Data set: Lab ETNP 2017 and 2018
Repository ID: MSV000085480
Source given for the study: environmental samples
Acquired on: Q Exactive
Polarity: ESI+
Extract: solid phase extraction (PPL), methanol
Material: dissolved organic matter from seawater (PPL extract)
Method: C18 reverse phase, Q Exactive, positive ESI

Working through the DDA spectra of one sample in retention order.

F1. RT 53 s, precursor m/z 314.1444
++++ (>60%): 85.0286 [C4H5O2+],97.0285 [C5H5O2+],115.0391 [C5H7O3+],133.0496 [C5H9O4+] | +++ (25-60%): 87.0442 [C4H7O2+],169.0497 [C8H9O4+],211.0601 [C10H11O5+],229.0710 [C10H13O6+ (loss of CH11NO3)] | ++ (5-25%): 75.0445 [C3H7O2+],99.0442 [C5H7O2+],103.0391 [C4H7O3+],109.0287 [C6H5O2+],111.0442 [C6H7O2+],117.0545 [C5H9O3+],123.0442 [C7H7O2+],127.0390 [C6H7O3+],129.0550 [C6H9O3+],136.0620,139.0392 [C7H7O3+],147.0652 [C6H11O4+],151.0392 [C8H7O3+],157.0496 [C7H9O4+],165.0547 [C9H9O3+],187.0603 [C8H11O5+],243.0859 [C11H15O6+ (loss of H9NO3)],247.0816 [C10H15O7+ (loss of CH9NO2)],265.0926 [C10H17O8+ (loss of CH7NO)],279.1074 [C11H19O8+ (loss of H2O + NH3)]
Assignment: Likely formula C11H20O9 ([M+NH4]+, ion C11H24NO9+). Class: Organooxygen compounds.

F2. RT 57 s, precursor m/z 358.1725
++++ (>60%): 85.0286 [C4H5O2+] | +++ (25-60%): 75.0443 [C3H7O2+],87.0442 [C4H7O2+],97.0285 [C5H5O2+],127.0391 [C6H7O3+],129.0548 [C6H9O3+],145.0496 [C6H9O4+],163.0602 [C6H11O5+],177.0761 [C7H13O5+] | ++ (5-25%): 81.0338 [C5H5O+],83.0494 [C5H7O+],91.0390 [C3H7O3+],99.0442 [C5H7O2+],101.0598 [C5H9O2+],109.0286 [C6H5O2+],111.0440 [C6H7O2+],115.0391 [C5H7O3+],133.0496 [C5H9O4+],141.0549 [C7H9O3+],147.0655 [C6H11O4+],159.0654 [C7H11O4+],245.1138,255.0866 [C12H15O6+],309.1187 [C12H21O9+ (loss of CH7NO)] | + (<5%): 86.0604,113.0599 [C6H9O2+],117.0547 [C5H9O3+],273.0972 [C12H17O7+ (loss of CH11NO3)]
Assignment: Likely formula C13H24O10 ([M+NH4]+, ion C13H28NO10+). Class: Organooxygen compounds.

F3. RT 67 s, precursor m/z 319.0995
++++ (>60%): 319.0994 [C11H20NaO9+ (precursor)] | + (<5%): 83.0494 [C5H7O+],85.0285 [C4H5O2+],95.0491 [C6H7O+],96.0442,110.0599,111.0443 [C6H7O2+],122.0600,125.0599 [C7H9O2+],126.0550,128.0702,129.0546 [C6H9O3+],152.0709,153.0544 [C8H9O3+],159.0772,171.1161,173.0962,187.0577 [C6H12NaO5+],187.0726,199.1109,199.9784,215.0812,223.1095,257.1278,269.1151,287.1224,301.1121,301.1458
Assignment: Likely formula C11H20O9 ([M+Na]+, ion C11H20NaO9+). This ion alone may not settle the call.

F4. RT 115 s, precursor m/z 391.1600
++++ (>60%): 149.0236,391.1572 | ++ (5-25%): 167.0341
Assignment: Not annotated.

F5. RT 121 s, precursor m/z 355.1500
++++ (>60%): 355.1511 [C16H23N2O7+ (precursor)] | +++ (25-60%): 337.1387 [C16H21N2O6+ (loss of H2O)] | ++ (5-25%): 98.0599 [C5H8NO+],111.0437 [C6H7O2+],152.0702 [C8H10NO2+],175.0755 [C11H11O2+],189.0899,201.0910 [C13H13O2+],203.1060 [C13H15O2+],217.0856 [C13H13O3+],220.0973 [C12H14NO3+],223.1098,245.0802 [C14H13O4+],248.0920 [C13H14NO4+],281.1136 [C13H17N2O5+ (loss of C3H6O2)],291.0904,291.1318,293.1484,309.1058,309.1442 [C15H21N2O5+ (loss of CH2O2)],319.0905,319.1282 [C16H19N2O5+ (loss of 2 H2O)],320.0772,320.1147,337.1045,337.1812,338.0861,338.1243 [C16H20NO7+ (loss of NH3)]
Assignment: Ion formula probably C16H23N2O7+.

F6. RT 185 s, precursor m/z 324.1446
++++ (>60%): 124.1122 [C8H14N+],306.1343 [C16H20NO5+ (loss of H2O)],324.1453 [C16H22NO6+ (precursor)] | +++ (25-60%): 206.0812 [C11H12NO3+],238.1076 [C12H16NO4+ (loss of C4H6O2)],239.1153 [C12H17NO4+•],306.0978 | ++ (5-25%): 184.1330 [C10H18NO2+],218.0809 [C12H12NO3+],218.1170 [C13H16NO2+],228.1012 [C14H14NO2+ (loss of C2H8O4)],232.0967 [C13H14NO3+ (loss of C3H8O3)],246.0747,246.1124 [C14H16NO3+ (loss of C2H6O3)],260.0924 [C14H14NO4+ (loss of C2H8O2)],260.1292 [C15H18NO3+ (loss of CH2O2 + H2O)],262.1441 [C15H20NO3+ (loss of CH2O3)],264.1210,274.1078 [C15H16NO4+ (loss of CH6O2)],278.1035 [C14H16NO5+ (loss of C2H6O)],278.1396 [C15H20NO4+ (loss of CH2O2)],288.0872,288.1244 [C16H18NO4+ (loss of 2 H2O)],292.0819,292.1189 [C15H18NO5+ (loss of CH4O)],306.1715,306.2043,307.1219
Assignment: The ion is C16H22NO6+.

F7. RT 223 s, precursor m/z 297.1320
++++ (>60%): 191.1068 [C12H15O2+],219.1011 [C13H15O3+ (loss of C2H6O3)],233.1175 [C14H17O3+ (loss of CH2O2 + H2O)],261.1125 [C15H17O4+ (loss of 2 H2O)],279.1233 [C15H19O5+ (loss of H2O)],297.1327 [C15H21O6+ (precursor)] | +++ (25-60%): 93.0699 [C7H9+],105.0699 [C8H9+],107.0855,109.0649 [C7H9O+],109.1012,119.0856 [C9H11+],131.0855 [C10H11+],135.0804 [C9H11O+],145.1012,149.0962 [C10H13O+],159.0805 [C11H11O+],159.1167,163.0754 [C10H11O2+],173.0961 [C12H13O+],177.0911 [C11H13O2+],187.0755 [C12H11O2+],187.1116 [C13H15O+],201.0911 [C13H13O2+ (loss of C2H8O4)],205.1223 [C13H17O2+ (loss of C2H4O4)],215.1070 [C14H15O2+ (loss of CH6O4)],247.0958,251.1275
Assignment: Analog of Artemisitene (C=C1C(=O)OC2OC3(C)CCC4C(C)CCC1C24OO3); mass difference +15.9949, +O. Ion C15H21O6+, neutral C15H20O6. The scaffold is a hypothesis.

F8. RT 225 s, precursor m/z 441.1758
++++ (>60%): 441.1783 [C21H29O10+ (precursor)] | +++ (25-60%): 83.0492 [C5H7O+],95.0492 [C6H7O+],105.0698 [C8H9+],109.0648 [C7H9O+],135.0805 [C9H11O+],147.0806 [C10H11O+],167.0706 [C9H11O3+],173.0966 [C12H13O+],185.0958 [C13H13O+],189.0909 [C12H13O2+],199.1122 [C14H15O+],201.0911 [C13H13O2+],231.1008 [C14H15O3+],257.1175 [C16H17O3+],271.0959,285.1127,299.1281 [C18H19O4+],303.1233 [C17H19O5+],317.1386 [C18H21O5+],327.1227 [C19H19O5+],345.1338 [C19H21O6+ (loss of C2H8O4)],359.1496 [C20H23O6+ (loss of CH6O4)],363.1444 [C19H23O7+ (loss of C2H6O3)],377.1629,391.1403 [C20H23O8+ (loss of CH6O2)],406.1530,423.1659 [C21H27O9+ (loss of H2O)]
Assignment: Likely formula C21H28O10 ([M+H]+, ion C21H29O10+).

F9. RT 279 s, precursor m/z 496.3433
++++ (>60%): 496.3431 [C31H46NO4+ (precursor)] | ++ (5-25%): 79.0544 [C6H7+],81.0337 [C5H5O+],81.0700 [C6H9+],91.0543 [C7H7+],93.0700 [C7H9+],95.0492 [C6H7O+],95.0855 [C7H11+],103.0542 [C8H7+],105.0700 [C8H9+],107.0493 [C7H7O+],107.0856 [C8H11+],109.0649 [C7H9O+],119.0856 [C9H11+],121.0649 [C8H9O+],121.1012 [C9H13+],131.0855 [C10H11+],133.1011,143.0857 [C11H11+],145.1012,270.1855 [C18H24NO+],478.3324 [C31H44NO3+ (loss of H2O)] | + (<5%): 83.0493 [C5H7O+],110.0967 [C7H12N+],123.0804 [C8H11O+],149.0602 [C9H9O2+],157.1012 [C12H13+],159.1170 [C12H15+]
Assignment: The ion is C31H46NO4+.

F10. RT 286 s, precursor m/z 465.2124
++++ (>60%): 81.0701 [C6H9+],93.0699 [C7H9+],95.0493 [C6H7O+],105.0701 [C8H9+],107.0858 [C8H11+],109.0648 [C7H9O+],119.0856 [C9H11+],121.0649 [C8H9O+],123.0803 [C8H11O+],131.0859 [C10H11+],133.1012,135.0805 [C9H11O+],145.1011,147.0808 [C10H11O+],151.0747 [C9H11O2+],157.1015 [C12H13+],159.0809 [C11H11O+],173.0962 [C12H13O+],175.1118 [C12H15O+],177.0907 [C11H13O2+],215.1066 [C14H15O2+],281.1535 [C19H21O2+],369.1702 [C22H25O5+ (loss of C2H8O4)],415.1782 | +++ (25-60%): 121.1014 [C9H13+],161.0964 [C11H13O+],167.0707 [C9H11O3+],187.1117 [C13H15O+]
Assignment: The ion is C24H33O9+.

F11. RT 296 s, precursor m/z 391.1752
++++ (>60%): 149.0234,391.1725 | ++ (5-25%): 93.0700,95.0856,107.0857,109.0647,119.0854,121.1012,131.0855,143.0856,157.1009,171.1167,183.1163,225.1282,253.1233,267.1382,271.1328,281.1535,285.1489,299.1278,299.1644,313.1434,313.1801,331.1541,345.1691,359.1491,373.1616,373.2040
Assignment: Unknown.

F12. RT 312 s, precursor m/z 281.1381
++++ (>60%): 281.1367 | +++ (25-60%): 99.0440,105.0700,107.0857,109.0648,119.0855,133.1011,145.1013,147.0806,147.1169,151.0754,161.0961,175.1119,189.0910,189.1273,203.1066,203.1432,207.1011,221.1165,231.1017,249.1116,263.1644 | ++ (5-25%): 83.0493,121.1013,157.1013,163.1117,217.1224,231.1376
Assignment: Unassigned.

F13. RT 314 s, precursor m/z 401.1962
++++ (>60%): 401.1953 [C23H29O6+ (precursor)] | ++ (5-25%): 81.0701 [C6H9+],93.0699 [C7H9+],95.0492 [C6H7O+],95.0859 [C7H11+],97.0649 [C6H9O+],105.0696 [C8H9+],107.0855 [C8H11+],109.0647 [C7H9O+],109.1013 [C8H13+],119.0858 [C9H11+],121.0646 [C8H9O+],121.1011 [C9H13+],133.1012,135.0804 [C9H11O+],145.1010,147.0807 [C10H11O+],149.0963 [C10H13O+],157.1014 [C12H13+],159.0806 [C11H11O+],159.1169 [C12H15+],161.0966 [C11H13O+],171.1171 [C13H15+],183.1165 [C14H15+],197.1328 [C15H17+],209.1329 [C16H17+],355.1904 [C22H27O4+ (loss of CH2O2)],383.1857 [C23H27O5+ (loss of H2O)]
Assignment: The ion is C23H29O6+.

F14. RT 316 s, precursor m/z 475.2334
++++ (>60%): 475.2367 [C26H35O8+ (precursor)] | +++ (25-60%): 81.0701 [C6H9+],93.0699 [C7H9+],95.0492 [C6H7O+],95.0856 [C7H11+],105.0697 [C8H9+],107.0856 [C8H11+],109.0650 [C7H9O+],109.1012 [C8H13+],111.0804 [C7H11O+],119.0858 [C9H11+],121.1014 [C9H13+],123.0804 [C8H11O+],131.0853 [C10H11+],133.1010,135.0804 [C9H11O+],143.0861 [C11H11+],145.1009,149.0957 [C10H13O+],157.1014 [C12H13+],159.0804 [C11H11O+],159.1171 [C12H15+],161.0958 [C11H13O+],171.1164 [C13H15+],173.1321 [C13H17+],177.0906 [C11H13O2+],213.1277 [C15H17O+],215.1067 [C14H15O2+]
Assignment: The ion is C26H35O8+.

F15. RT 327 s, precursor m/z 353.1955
++++ (>60%): 93.0699 [C7H9+],95.0854 [C7H11+],107.0856 [C8H11+],109.0647 [C7H9O+],119.0856 [C9H11+],121.1011 [C9H13+],123.0805 [C8H11O+],133.1013,145.1013,157.1010 [C12H13+],159.1167 [C12H15+],173.0960 [C12H13O+],183.1168 [C14H15+],197.1325,201.1279 [C14H17O+],215.1068,215.1429 [C15H19O+],229.1223,229.1586 [C16H21O+],230.1618,243.1380 [C16H19O2+],257.1537 [C17H21O2+ (loss of C2H8O4)],275.1643 [C17H23O3+ (loss of C2H6O3)],285.1486 [C18H21O3+ (loss of CH8O3)],285.1848,303.1591 [C18H23O4+ (loss of CH6O2)],321.1695 [C18H25O5+ (loss of CH4O)],335.1862 [C19H27O5+ (loss of H2O)]
Assignment: The ion is C19H29O6+.

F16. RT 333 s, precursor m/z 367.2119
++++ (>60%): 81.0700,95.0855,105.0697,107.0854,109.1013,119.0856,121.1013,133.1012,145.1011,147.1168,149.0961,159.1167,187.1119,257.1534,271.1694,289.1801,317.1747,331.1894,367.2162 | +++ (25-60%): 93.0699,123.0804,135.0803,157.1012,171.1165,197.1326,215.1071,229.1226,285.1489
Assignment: No annotation.

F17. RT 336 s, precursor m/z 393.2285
++++ (>60%): 81.0701 [C6H9+],93.0700 [C7H9+],95.0856 [C7H11+],105.0700 [C8H9+],107.0856 [C8H11+],109.0649 [C7H9O+],109.1011 [C8H13+],119.0856 [C9H11+],121.1012 [C9H13+],133.1013,145.1013,149.0965 [C10H13O+],159.1166 [C12H15+],171.1171 [C13H15+],173.0962 [C12H13O+],393.2270 [C22H33O6+ (precursor)] | +++ (25-60%): 123.0800 [C8H11O+],131.0855 [C10H11+],147.0802 [C10H11O+],157.1015 [C12H13+],161.0961 [C11H13O+],195.1171 [C15H15+],199.1117 [C14H15O+],269.1541,297.1129,315.1954 [C20H27O3+ (loss of C2H6O3)],343.1906 [C21H27O4+ (loss of CH6O2)],375.2181 [C22H31O5+ (loss of H2O)]
Assignment: Likely formula C22H32O6 ([M+H]+, ion C22H33O6+).

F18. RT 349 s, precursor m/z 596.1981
++++ (>60%): 112.1121 [C7H14N+] | +++ (25-60%): 596.1999 [C27H34NO14+ (precursor)] | ++ (5-25%): 578.1890 [C27H32NO13+ (loss of H2O)] | + (<5%): 414.2989
Assignment: Formula only (level 4): ion C27H34NO14+; adduct uncertain.

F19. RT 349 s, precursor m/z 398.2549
++++ (>60%): 97.0649 [C6H9O+],271.1695 [C18H23O2+],303.1954 [C19H27O3+ (loss of C2H9NO3)],331.1904 [C20H27O4+ (loss of CH9NO2)] | +++ (25-60%): 81.0700 [C6H9+],95.0856 [C7H11+],107.0857 [C8H11+],109.0652 [C7H9O+],109.1012 [C8H13+],119.0859 [C9H11+],121.1012 [C9H13+],133.1010,145.1011,147.1165 [C11H15+],157.1014 [C12H13+],159.1170 [C12H15+],173.1325 [C13H17+],199.1481 [C15H19+],211.1485 [C16H19+],243.1743,253.1615,257.1538,285.1848 [C19H25O2+],299.1643 [C19H23O3+ (loss of C2H13NO3)],321.2065 [C19H29O4+ (loss of C2H7NO2)],349.2011 [C20H29O5+ (loss of CH7NO)],363.2169 [C21H31O5+ (loss of H2O + NH3)],381.2292
Assignment: Likely formula C21H32O6 ([M+NH4]+, ion C21H36NO6+).

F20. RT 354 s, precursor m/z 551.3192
++++ (>60%): 551.3202 [C28H48NaO9+ (precursor)] | ++ (5-25%): 321.2038 [C17H30NaO4+],335.1826 [C17H28NaO5+],425.2143 [C20H34NaO8+],461.2874 [C25H42NaO6+ (loss of C3H6O3)] | + (<5%): 81.0700 [C6H9+],95.0492 [C6H7O+],95.0857 [C7H11+],107.0856 [C8H11+],109.0648 [C7H9O+],109.1014 [C8H13+],119.0858 [C9H11+],121.1012 [C9H13+],133.1014,135.0807 [C9H11O+],145.1016,147.1174 [C11H15+],149.0964 [C10H13O+],151.0741,195.0991 [C9H16NaO3+],217.1214 [C14H17O2+],253.1048 [C11H18NaO5+],277.1783 [C15H26NaO3+],303.1939 [C17H28NaO3+],407.2053 [C20H32NaO7+],443.2763 [C25H40NaO5+],447.2378,533.3087 [C28H46NaO8+ (loss of H2O)]
Assignment: Likely formula C28H48O9 ([M+Na]+, ion C28H48NaO9+).

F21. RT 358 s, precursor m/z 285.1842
++++ (>60%): 85.0285 [C4H5O2+],185.1325 [C14H17+],189.1273 [C13H17O+ (loss of C6H8O)],285.1848 [C19H25O2+ (precursor)] | +++ (25-60%): 81.0700 [C6H9+],119.0855 [C9H11+],133.1011,145.1012,157.1012 [C12H13+],159.1168 [C12H15+],170.1090 [C13H14+•],171.1168 [C13H15+],199.1481 [C15H19+ (loss of C4H6O2)],201.1636 [C15H21+ (loss of C4H4O2)] | ++ (5-25%): 95.0856 [C7H11+],105.0697 [C8H9+],109.1012 [C8H13+],147.1169 [C11H15+],169.1010 [C13H13+],173.1325 [C13H17+],183.1167 [C14H15+],187.1120 [C13H15O+ (loss of C6H10O)],197.1325 [C15H17+ (loss of C4H8O2)],211.1122 [C15H15O+ (loss of C4H10O)],225.1281 [C16H17O+ (loss of C3H8O)],225.1634 [C17H21+ (loss of C2H4O2)],239.1794 [C18H23+ (loss of CH2O2)],267.1738 [C19H23O+ (loss of H2O)]
Assignment: The ion is C19H25O2+.

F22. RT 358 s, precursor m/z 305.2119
++++ (>60%): 305.2108 [C19H29O3+ (precursor)] | +++ (25-60%): 95.0855 [C7H11+],107.0854 [C8H11+],109.1013 [C8H13+],133.1011,171.1171 [C13H15+],273.1844 [C18H25O2+ (loss of CH4O)],287.2004 [C19H27O2+ (loss of H2O)] | ++ (5-25%): 81.0699 [C6H9+],91.0543 [C7H7+],93.0700 [C7H9+],109.0647 [C7H9O+],119.0856 [C9H11+],121.1012 [C9H13+],123.1167 [C9H15+],135.0802 [C9H11O+],145.1012,147.1167 [C11H15+],159.1169 [C12H15+],161.0962 [C11H13O+],185.1323 [C14H17+],189.1276 [C13H17O+],213.1277,227.1794 [C17H23+ (loss of C2H6O3)],245.1535 [C16H21O2+ (loss of C3H8O)],245.1909 [C17H25O+ (loss of C2H4O2)],255.1741 [C18H23O+ (loss of CH6O2)],273.1485
Assignment: The ion is C19H29O3+.
